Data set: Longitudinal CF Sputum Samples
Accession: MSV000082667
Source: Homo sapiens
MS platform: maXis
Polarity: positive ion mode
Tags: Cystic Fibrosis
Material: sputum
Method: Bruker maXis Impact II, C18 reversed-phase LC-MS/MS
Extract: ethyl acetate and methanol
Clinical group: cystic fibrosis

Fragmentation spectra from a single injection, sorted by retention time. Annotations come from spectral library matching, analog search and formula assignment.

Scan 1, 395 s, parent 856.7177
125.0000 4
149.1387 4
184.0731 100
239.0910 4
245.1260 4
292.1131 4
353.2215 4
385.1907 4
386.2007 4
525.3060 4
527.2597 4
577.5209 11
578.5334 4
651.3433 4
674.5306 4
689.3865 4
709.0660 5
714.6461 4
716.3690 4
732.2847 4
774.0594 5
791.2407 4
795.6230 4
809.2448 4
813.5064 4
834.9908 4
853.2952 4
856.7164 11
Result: [M+H]+ of PC O-42:2, C50H98NO7P (rule-based lipid annotation).
Peak assignments: 856.7164 C50H99NO7P+ (precursor); 577.5209 C37H69O4+; 353.2215 C20H34O3P+; 125.0000 C2H6O4P+

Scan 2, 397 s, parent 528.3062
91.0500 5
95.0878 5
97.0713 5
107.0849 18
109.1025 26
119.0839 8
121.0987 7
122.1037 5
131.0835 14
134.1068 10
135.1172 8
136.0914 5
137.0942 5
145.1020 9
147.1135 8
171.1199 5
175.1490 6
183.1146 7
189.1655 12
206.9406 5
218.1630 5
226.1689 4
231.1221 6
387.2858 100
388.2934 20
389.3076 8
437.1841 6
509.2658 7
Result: Fragments are those of a lysophosphatidylethanolamine. Mass fits LPE 22:5, C27H46NO7P, as [M+H]+.
Peak assignments: 183.1146 C7H20O3P+; 135.1172 C10H15+; 107.0849 C8H11+

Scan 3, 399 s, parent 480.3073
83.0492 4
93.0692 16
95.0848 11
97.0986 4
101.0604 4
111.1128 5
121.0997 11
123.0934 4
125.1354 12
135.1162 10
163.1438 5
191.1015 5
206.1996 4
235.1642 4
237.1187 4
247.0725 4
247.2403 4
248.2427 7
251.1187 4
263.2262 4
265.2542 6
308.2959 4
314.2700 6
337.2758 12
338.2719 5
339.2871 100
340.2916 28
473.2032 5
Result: LPE 18:1, C23H46NO7P, [M+H]+; lysophosphatidylethanolamine by its class-specific fragments.
Peak assignments: 339.2871 C21H39O3+ (C2H8NO4P lost); 314.2700 C18H36NO3+ (C5H11O4P lost); 308.2959 C20H38NO+ (C3H9O6P lost); 247.2403 C18H31+; 247.0725 C10H16O5P+; 135.1162 C10H15+; 101.0604 C5H9O2+; 95.0848 C7H11+; 93.0692 C7H9+

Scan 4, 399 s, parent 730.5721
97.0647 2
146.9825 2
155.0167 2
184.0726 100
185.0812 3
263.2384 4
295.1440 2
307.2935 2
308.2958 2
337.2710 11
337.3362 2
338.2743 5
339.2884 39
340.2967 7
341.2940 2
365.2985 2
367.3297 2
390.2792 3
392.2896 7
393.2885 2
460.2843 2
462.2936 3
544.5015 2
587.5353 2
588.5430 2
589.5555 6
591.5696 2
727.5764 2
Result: The ion is C41H81NO7P+. Confidence 1.00.
Peak assignments: 589.5555 C39H73O3+ (C2H8NO4P lost); 392.2896 C20H43NO4P+; 339.2884 C21H39O3+; 337.2710 C21H37O3+

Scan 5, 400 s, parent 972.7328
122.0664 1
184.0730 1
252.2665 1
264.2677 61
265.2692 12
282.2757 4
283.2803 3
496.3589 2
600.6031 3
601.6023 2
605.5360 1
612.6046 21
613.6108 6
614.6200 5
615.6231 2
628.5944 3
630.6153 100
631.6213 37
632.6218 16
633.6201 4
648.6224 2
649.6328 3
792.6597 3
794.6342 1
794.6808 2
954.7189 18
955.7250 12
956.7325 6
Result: Likely formula C54H101NO13 ([M+H]+, ion C54H102NO13+). Class: Sphingolipids. Confidence 0.98.
Peak assignments: 955.7250 C54H101NO12+•; 954.7189 C54H100NO12+ (H2O lost); 630.6153 C42H80NO2+; 614.6200 C42H80NO+; 612.6046 C42H78NO+; 264.2677 C18H34N+

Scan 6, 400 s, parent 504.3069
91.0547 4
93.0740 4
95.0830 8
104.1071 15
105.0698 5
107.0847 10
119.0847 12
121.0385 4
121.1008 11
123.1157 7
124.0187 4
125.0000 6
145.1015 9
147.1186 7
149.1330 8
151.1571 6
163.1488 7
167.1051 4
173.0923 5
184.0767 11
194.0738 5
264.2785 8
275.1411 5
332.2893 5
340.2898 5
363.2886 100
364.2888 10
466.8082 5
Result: The ion is C25H47NO7P+. Confidence 0.98.
Peak assignments: 363.2886 C23H39O3+ (C2H8NO4P lost); 163.1488 C12H19+; 149.1330 C11H17+; 145.1015 C11H13+; 125.0000 C2H6O4P+; 123.1157 C9H15+; 121.1008 C9H13+; 119.0847 C9H11+; 107.0847 C8H11+; 105.0698 C8H9+; 104.1071 C5H14NO+; 91.0547 C7H7+

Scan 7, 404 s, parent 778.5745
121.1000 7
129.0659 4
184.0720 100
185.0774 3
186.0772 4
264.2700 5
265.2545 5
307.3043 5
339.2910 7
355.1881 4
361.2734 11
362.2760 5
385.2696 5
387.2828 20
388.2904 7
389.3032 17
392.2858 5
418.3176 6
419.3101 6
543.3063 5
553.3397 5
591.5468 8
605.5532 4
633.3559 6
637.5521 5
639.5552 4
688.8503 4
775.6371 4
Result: Best ion formula, uncertain: C45H81NO7P+. Confidence 0.75.
Peak assignments: 389.3032 C25H41O3+; 385.2696 C18H42O6P+; 361.2734 C23H37O3+; 121.1000 C9H13+

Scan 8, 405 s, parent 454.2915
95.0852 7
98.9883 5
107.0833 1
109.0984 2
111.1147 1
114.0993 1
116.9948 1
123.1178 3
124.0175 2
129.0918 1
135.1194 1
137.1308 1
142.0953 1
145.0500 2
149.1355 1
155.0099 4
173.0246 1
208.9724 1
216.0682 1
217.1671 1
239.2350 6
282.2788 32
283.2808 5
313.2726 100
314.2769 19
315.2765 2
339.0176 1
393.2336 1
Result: Fragments are those of a lysophosphatidylethanolamine. Mass fits LPE 16:0, C21H44NO7P, as [M+H]+.
Peak assignments: 313.2726 C19H37O3+ (C2H8NO4P lost); 282.2788 C18H36NO+ (C3H9O6P lost); 239.2350 C16H31O+; 155.0099 C3H8O5P+; 95.0852 C7H11+

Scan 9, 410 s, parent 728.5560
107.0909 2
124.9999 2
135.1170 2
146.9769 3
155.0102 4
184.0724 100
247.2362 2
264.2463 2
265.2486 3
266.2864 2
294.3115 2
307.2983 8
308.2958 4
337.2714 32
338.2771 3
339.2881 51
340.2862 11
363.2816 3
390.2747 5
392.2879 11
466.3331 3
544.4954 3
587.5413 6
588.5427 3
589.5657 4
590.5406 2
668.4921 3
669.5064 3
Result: The ion is C41H79NO7P+. Confidence 1.00.
Peak assignments: 587.5413 C39H71O3+ (C2H8NO4P lost); 390.2747 C20H41NO4P+; 340.2862 C20H38NO3+; 339.2881 C21H39O3+; 337.2714 C21H37O3+; 307.2983 C21H39O+

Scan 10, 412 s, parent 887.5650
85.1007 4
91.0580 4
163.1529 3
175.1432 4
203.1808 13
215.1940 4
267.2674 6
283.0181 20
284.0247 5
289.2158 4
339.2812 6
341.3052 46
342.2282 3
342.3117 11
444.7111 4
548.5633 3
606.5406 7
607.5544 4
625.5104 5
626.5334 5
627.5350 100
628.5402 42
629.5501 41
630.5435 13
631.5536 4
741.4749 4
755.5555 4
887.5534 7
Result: Likely formula C47H83O13P ([M+H]+, ion C47H84O13P+). Confidence 0.93.
Peak assignments: 887.5534 C47H84O13P+ (precursor); 629.5501 C41H73O4+; 627.5350 C41H71O4+; 341.3052 C21H41O3+; 267.2674 C18H35O+

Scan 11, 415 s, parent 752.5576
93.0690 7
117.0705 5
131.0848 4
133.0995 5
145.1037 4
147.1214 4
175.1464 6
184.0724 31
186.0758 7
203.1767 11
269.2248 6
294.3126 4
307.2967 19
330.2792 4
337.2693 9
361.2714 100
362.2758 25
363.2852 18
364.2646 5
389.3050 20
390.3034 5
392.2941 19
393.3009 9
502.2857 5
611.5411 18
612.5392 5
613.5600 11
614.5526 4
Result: The ion is C43H79NO7P+. Confidence 0.99.
Peak assignments: 611.5411 C41H71O3+ (C2H8NO4P lost); 393.3009 C24H41O4+; 389.3050 C25H41O3+; 364.2646 C25H34NO+; 361.2714 C23H37O3+; 330.2792 C22H36NO+; 269.2248 C20H29+; 117.0705 C9H9+; 93.0690 C7H9+

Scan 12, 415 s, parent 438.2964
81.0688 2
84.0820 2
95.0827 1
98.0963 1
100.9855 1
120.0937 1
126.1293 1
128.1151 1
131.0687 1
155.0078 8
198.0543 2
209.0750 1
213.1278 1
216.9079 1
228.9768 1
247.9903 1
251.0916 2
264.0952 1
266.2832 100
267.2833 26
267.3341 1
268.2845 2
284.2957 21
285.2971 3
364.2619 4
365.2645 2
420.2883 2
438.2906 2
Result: C21H44NO6P, [M+H]+: LPE O-16:1 or an isomer (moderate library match).
Peak assignments: 420.2883 C21H43NO5P+ (H2O lost); 364.2619 C18H39NO4P+ (C3H6O2 lost); 284.2957 C18H38NO+ (C3H7O5P lost); 266.2832 C18H36N+ (C3H9O6P lost); 98.0963 C6H12N+; 81.0688 C6H9+

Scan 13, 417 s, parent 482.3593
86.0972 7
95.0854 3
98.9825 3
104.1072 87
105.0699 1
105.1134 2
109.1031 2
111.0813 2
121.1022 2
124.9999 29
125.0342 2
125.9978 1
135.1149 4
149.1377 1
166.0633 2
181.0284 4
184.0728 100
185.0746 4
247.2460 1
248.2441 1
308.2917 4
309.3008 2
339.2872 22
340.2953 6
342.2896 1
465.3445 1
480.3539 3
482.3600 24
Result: [M+H]+ of C24H52NO6P. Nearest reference: LPC O-16:0; the fit is partial.
Peak assignments: 166.0633 C5H13NO3P+; 124.9999 C2H6O4P+; 104.1072 C5H14NO+; 86.0972 C5H12N+

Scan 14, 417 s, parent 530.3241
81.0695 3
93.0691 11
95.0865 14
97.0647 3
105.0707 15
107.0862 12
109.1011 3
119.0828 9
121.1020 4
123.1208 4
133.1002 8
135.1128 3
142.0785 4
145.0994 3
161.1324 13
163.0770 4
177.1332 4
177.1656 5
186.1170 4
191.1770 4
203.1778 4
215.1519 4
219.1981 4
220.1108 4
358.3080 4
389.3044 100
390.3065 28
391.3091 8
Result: [M+H]+ of LPE 22:4, C27H48NO7P (rule-based lipid annotation).
Peak assignments: 389.3044 C25H41O3+ (C2H8NO4P lost); 161.1324 C12H17+; 133.1002 C10H13+; 107.0862 C8H11+; 105.0707 C8H9+; 93.0691 C7H9+

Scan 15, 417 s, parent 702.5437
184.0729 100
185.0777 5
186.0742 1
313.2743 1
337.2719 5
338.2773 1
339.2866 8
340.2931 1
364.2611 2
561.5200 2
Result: The ion is C39H77NO7P+. Confidence 0.96.
Peak assignments: 339.2866 C21H39O3+; 337.2719 C21H37O3+

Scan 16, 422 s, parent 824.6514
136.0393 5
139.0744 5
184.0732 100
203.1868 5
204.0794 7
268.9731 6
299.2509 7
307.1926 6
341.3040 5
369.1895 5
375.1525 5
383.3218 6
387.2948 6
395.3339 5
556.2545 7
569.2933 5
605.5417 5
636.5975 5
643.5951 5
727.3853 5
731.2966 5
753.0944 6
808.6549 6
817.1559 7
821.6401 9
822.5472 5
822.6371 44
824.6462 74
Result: Lipid: PC O-40:4 (C48H90NO7P, [M+H]+).
Peak assignments: 824.6462 C48H91NO7P+ (precursor); 341.3040 C21H41O3+; 139.0744 C8H11O2+; 136.0393 C7H6NO2+

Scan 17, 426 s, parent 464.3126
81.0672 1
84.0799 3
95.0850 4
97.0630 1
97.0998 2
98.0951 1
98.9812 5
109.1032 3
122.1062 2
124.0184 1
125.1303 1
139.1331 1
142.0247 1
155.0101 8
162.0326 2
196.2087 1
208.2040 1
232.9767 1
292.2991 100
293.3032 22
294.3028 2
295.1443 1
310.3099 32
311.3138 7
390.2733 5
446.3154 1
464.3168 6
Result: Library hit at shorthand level: LPE O-18:2 | C23H46NO6P | [M+H]+.
Peak assignments: 464.3168 C23H47NO6P+ (precursor); 390.2733 C20H41NO4P+ (C3H6O2 lost); 310.3099 C20H40NO+ (C3H7O5P lost); 292.2991 C20H38N+ (C3H9O6P lost); 155.0101 C3H8O5P+

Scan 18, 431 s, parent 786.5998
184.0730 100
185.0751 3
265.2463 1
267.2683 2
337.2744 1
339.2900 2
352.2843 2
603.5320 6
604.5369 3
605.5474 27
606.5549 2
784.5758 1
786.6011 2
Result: [M+H]+ of PC 36:2, C44H84NO8P (rule-based lipid annotation).
Peak assignments: 786.6011 C44H85NO8P+ (precursor); 605.5474 C39H73O4+ (C5H12NO4P lost); 603.5320 C39H71O4+ (C5H14NO4P lost)

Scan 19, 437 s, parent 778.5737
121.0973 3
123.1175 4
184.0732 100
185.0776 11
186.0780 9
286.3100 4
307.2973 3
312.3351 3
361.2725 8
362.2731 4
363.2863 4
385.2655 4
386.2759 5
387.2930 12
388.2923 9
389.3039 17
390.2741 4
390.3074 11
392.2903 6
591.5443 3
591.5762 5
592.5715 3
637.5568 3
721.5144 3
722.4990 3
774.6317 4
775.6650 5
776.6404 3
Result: The ion is C45H81NO7P+. Class: Glycerophospholipids. Confidence 0.96.
Peak assignments: 392.2903 C20H43NO4P+; 390.2741 C20H41NO4P+; 389.3039 C25H41O3+; 387.2930 C28H37N+•; 363.2863 C23H39O3+; 361.2725 C23H37O3+

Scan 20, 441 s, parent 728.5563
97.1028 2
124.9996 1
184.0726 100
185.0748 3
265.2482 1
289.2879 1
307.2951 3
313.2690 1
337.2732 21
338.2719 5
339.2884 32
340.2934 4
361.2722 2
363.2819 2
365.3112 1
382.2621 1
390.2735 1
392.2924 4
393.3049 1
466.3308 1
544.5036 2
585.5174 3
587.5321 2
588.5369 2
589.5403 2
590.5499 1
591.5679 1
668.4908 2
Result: The ion is C41H79NO7P+. Confidence 1.00.
Peak assignments: 339.2884 C21H39O3+; 337.2732 C21H37O3+
